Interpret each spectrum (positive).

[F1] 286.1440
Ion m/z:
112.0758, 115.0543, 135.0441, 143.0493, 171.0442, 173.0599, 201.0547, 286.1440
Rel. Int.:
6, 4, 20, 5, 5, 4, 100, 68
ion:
C6H10NO+ (piece *C(=O)N1CCCCC1), C9H7+, C8H7O2+, C10H7O+, C11H7O2+, C11H9O2+ (piece *C=CC=Cc1ccc2c(c1)OCO2), C12H9O3+ (piece *C(=O)C=CC=Cc1ccc2c(c1)OCO2), C17H20NO3+ precursor
Interpretation: Piperine, C17H19NO3, [M+H]+, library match (level 2). SMILES O=C(C=CC=Cc1ccc2c(c1)OCO2)N1CCCCC1. Belongs to Alkaloids and derivatives. Retention 4.4 min.

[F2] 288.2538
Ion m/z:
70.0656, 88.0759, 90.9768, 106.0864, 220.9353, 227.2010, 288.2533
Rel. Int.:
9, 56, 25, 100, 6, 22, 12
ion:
C4H8N+, C4H10NO+, -, C4H12NO2+, -, C14H27O2+ (C2H7NO lost), C16H34NO3+ precursor
Interpretation: C16H33NO3, seen as [M+H]+. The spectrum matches Lauryl diethanolamide, CCCCCCCCCCCC(=O)N(CCO)CCO (MSI level 2). The spectrum does not place double bonds or branches. Class: Lipids and lipid-like molecules > Fatty Acyls. Retention 4.6 min.

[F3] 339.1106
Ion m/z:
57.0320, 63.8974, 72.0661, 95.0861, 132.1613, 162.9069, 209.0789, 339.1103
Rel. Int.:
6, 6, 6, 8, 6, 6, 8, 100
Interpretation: Unknown. Retention 4.8 min.

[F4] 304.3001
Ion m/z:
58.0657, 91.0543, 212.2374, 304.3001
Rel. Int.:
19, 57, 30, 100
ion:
C3H8N+, C7H7+, C14H30N+ (C7H8 lost), C21H38N+ precursor
Interpretation: [M]+ of C21H38N: Benzododecinium, CCCCCCCCCCCC[N+](C)(C)Cc1ccccc1, or an isomer much like it. Class: Benzene and substituted derivatives. Retention 5.0 min.
Possible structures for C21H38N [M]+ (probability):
  Benzododecinium, CCCCCCCCCCCC[N+](C)(C)Cc1ccccc1, p=0.97
  other, p=0.03

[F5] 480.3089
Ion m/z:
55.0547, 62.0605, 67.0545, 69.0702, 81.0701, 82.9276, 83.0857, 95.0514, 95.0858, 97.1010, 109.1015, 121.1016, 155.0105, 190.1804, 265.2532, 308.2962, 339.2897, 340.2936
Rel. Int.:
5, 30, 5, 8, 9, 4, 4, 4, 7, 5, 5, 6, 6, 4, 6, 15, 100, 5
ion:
C4H7+, C2H8NO+, C5H7+, C5H9+, C6H9+, -, C6H11+, -, C7H11+, C7H13+, C8H13+, C9H13+, C3H8O5P+, C10H24NO2+, C18H33O+, C20H38NO+, C21H39O3+, -
Interpretation: [M+H]+ of LPE 18:1, C23H46NO7P (rule-based lipid annotation). Retention 5.2 min.

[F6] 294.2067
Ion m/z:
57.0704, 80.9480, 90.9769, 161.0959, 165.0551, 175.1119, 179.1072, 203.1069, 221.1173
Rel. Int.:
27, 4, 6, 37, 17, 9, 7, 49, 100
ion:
C4H9+, -, -, C11H13O+, C9H9O3+, C12H15O+, C11H15O2+, -, C13H17O3+ (C4H11N lost)
Interpretation: Composition C17H28NO3+; not identified further. Class: Benzene and substituted derivatives. Retention 5.2 min.

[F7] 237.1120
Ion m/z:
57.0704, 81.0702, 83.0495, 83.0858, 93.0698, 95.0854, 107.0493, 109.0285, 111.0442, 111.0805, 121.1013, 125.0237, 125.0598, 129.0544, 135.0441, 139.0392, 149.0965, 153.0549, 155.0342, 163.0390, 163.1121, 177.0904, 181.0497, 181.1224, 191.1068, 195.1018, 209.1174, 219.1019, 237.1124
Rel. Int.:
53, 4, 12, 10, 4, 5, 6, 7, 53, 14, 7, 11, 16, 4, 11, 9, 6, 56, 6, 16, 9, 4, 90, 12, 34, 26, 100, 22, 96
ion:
C4H9+, C6H9+, C5H7O+, C6H11+, C7H9+, C7H11+, C7H7O+, C6H5O2+, C6H7O2+, C7H11O+, C9H13+, C6H5O3+, C7H9O2+, C6H9O3+, C8H7O2+, C7H7O3+ (C6H10O lost), C10H13O+ (C3H4O3 lost), C8H9O3+ (C5H8O lost), C7H7O4+ (C6H10 lost), C9H7O3+ (C4H10O lost), C11H15O+ (C2H2O3 lost), C11H13O2+ (C2H4O2 lost), C9H9O4+ (C4H8 lost), C11H17O2+ (C2O2 lost), C12H15O2+ (CH2O2 lost), C11H15O3+ (C2H2O lost), C12H17O3+ (CO lost), C13H15O3+ (H2O lost), C13H17O4+ precursor
Interpretation: Composition C13H17O4+; not identified further. Retention 5.3 min.

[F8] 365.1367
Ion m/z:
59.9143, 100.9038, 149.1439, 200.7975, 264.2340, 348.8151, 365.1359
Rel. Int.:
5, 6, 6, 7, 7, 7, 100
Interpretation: No confident match or formula. Retention 5.5 min.

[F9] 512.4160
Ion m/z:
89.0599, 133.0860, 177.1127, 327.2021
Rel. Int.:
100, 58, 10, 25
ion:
C4H9O2+, C6H13O3+, C8H17O4+, C14H31O8+
Interpretation: Likely formula C26H54O8 ([M+NH4]+, ion C26H58NO8+). Class: Organooxygen compounds. Retention 5.7 min.
Possible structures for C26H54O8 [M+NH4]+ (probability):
  Dodecylheptaglycol, CCCCCCCCCCCCOCCOCCOCCOCCOCCOCCOCCO, p=0.30
  CCCCCCCCCCC(C)OCCOCCOCCOCCOCCOCCOCCO (in silico), p=0.05
  other, p=0.65

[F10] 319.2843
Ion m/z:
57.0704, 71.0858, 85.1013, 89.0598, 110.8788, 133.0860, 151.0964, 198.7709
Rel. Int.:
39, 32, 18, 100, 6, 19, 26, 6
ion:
C4H9+, C5H11+, C6H13+, -, -, -, C6H15O4+, -
Interpretation: [M+H]+ of Triethylene Glycol Monododecyl Ether (C18H38O4); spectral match. CCCCCCCCCCCCOCCOCCOCCO Chain, branch and double-bond positions are not determined. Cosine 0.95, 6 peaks. Retention 5.8 min.

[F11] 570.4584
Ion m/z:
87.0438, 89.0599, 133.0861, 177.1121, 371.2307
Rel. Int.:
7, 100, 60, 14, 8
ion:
C4H7O2+, C4H9O2+, C6H13O3+, C8H17O4+, -
Interpretation: Likely formula C29H60O9 ([M+NH4]+, ion C29H64NO9+). Class: Organooxygen compounds. Retention 5.9 min.
Possible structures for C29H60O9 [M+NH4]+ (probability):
  CCCCCCCCCCCC(C)OCCOCCOCCOCCOCCOCCOCCOCCO, p=0.26
  CCCCCCCCCCCCCOCCOCCOCCOCCOCCOCCOCCOCCO, p=0.14
  CCCCCCCCCCC(CC)OCCOCCOCCOCCOCCOCCOCCOCCO (in silico), p=0.04
  CCCCCCC(CCCCCC)OCCOCCOCCOCCOCCOCCOCCOCCO (in silico), p=0.03
  other, p=0.53

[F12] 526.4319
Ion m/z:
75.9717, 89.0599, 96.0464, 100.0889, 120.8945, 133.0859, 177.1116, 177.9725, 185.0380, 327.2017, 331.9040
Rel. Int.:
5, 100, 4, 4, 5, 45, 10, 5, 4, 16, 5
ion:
-, -, -, -, -, -, -, -, -, C14H31O8+, -
Interpretation: Likely formula C27H56O8 ([M+NH4]+, ion C27H60NO8+). Class: Organooxygen compounds. Retention 5.9 min.
Possible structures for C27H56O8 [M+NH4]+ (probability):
  CCCCCCCCCCCCCOCCOCCOCCOCCOCCOCCOCCO, p=0.19
  CCCCCCCCCCCC(C)OCCOCCOCCOCCOCCOCCOCCO (in silico), p=0.10
  other, p=0.71

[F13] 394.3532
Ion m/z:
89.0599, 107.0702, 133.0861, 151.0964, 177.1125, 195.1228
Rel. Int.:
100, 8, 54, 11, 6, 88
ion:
-, C4H11O3+, -, C6H15O4+, -, C8H19O5+
Interpretation: Likely formula C21H44O5 ([M+NH4]+, ion C21H48NO5+). Class: Organooxygen compounds. Retention 6.0 min.
Possible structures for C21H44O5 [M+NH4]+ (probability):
  2-[2-[2-(2-tridecoxyethoxy)ethoxy]ethoxy]ethanol, CCCCCCCCCCCCCOCCOCCOCCOCCO, p=0.13
  2-[2-[2-(2-tridecan-7-yloxyethoxy)ethoxy]ethoxy]ethanol, CCCCCCC(CCCCCC)OCCOCCOCCOCCO, p=0.06
  CCCCCCCCCCCC(C)OCCOCCOCCOCCO (in silico), p=0.04
  other, p=0.77

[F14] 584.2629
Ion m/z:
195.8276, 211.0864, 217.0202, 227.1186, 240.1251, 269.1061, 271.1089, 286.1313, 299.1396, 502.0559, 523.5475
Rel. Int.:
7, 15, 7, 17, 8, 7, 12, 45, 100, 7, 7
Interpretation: Not annotated. Retention 7.0 min.

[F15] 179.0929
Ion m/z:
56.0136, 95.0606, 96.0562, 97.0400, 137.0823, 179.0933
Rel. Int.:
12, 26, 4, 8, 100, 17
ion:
C2H2NO+, C5H7N2+ (C3H4N2O lost), C4H6N3+ (C4H5NO lost), C4H5N2O+ (C4H6N2 lost), C6H9N4+ (C2H2O lost), C8H11N4O+ precursor
Interpretation: Composition C8H11N4O+; not identified further. Retention 7.5 min.

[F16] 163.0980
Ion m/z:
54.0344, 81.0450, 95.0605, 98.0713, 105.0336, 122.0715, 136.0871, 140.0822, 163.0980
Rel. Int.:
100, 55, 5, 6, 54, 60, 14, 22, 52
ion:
C3H4N+, C4H5N2+ (C4H6N2 lost), C5H7N2+ (C3H4N2 lost), C4H8N3+ (C4H3N lost), -, C6H8N3+ (C2H3N lost), C7H10N3+ (HCN lost), -, C8H11N4+ precursor
Interpretation: Composition C8H11N4+; not identified further. Retention 7.8 min.

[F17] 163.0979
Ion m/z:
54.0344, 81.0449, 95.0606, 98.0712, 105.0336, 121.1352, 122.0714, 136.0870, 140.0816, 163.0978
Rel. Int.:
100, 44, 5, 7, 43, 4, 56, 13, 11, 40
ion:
C3H4N+, C4H5N2+ (C4H6N2 lost), C5H7N2+ (C3H4N2 lost), C4H8N3+ (C4H3N lost), -, -, C6H8N3+ (C2H3N lost), C7H10N3+ (HCN lost), -, C8H11N4+ precursor
Interpretation: Composition C8H11N4+; not identified further. Retention 8.3 min.

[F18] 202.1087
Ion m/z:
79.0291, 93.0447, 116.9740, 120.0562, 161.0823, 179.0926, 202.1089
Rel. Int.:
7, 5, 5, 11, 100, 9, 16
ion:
C4H3N2+, C5H5N2+, -, C6H6N3+ (C4H6N2 lost), C8H9N4+ (C2H3N lost), -, C10H12N5+ precursor
Interpretation: Composition C10H12N5+; not identified further. Retention 8.6 min.

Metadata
Source: Homo sapiens
Mass spectrometer: Q Exactive
Clinical group: osteoarthritis
Material: plasma
Project: 05122022 Osteoarthritis plasma
Tags: plasma, arthritis
